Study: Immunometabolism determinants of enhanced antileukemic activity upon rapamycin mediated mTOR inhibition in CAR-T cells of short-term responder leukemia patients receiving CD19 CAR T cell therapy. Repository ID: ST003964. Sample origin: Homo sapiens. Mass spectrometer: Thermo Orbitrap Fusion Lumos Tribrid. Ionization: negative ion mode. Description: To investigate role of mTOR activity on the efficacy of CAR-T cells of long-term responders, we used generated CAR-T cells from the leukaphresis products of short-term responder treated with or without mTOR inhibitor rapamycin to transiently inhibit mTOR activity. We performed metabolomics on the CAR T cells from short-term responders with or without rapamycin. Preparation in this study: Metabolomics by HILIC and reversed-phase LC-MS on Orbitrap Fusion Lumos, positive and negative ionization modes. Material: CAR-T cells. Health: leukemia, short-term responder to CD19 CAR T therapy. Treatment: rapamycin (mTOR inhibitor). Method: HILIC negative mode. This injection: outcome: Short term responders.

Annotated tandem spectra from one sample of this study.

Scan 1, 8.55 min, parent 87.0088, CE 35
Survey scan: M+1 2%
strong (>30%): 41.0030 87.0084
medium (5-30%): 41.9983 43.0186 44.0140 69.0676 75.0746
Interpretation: Ion formula C3H3O3-; adduct and structure open. Estimated probability 1.00.
Peak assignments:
41.0030 = C2HO- loss of CH2O2
43.0186 = C2H3O- loss of CO2
87.0084 = precursor

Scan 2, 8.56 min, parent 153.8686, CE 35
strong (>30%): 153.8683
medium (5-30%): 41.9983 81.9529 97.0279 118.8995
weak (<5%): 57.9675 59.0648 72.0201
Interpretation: Unknown.

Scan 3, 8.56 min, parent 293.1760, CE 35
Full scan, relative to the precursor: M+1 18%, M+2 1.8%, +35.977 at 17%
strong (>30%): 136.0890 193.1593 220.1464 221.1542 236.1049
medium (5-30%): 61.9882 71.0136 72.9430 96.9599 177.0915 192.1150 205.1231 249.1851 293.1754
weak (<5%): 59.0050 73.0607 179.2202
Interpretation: The ion is best explained as C17H25O4-.
Peak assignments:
71.0136 = C3H3O2-
136.0890 = C9H12O-•
177.0915 = C11H13O2-
192.1150 = C12H16O2-•
193.1593 = C13H21O-
205.1231 = C13H17O2- loss of C4H8O2
220.1464 = C14H20O2-•
221.1542 = C14H21O2- loss of C3H4O2
236.1049 = C13H16O4-•
249.1851 = C16H25O2- loss of CO2
293.1754 = precursor
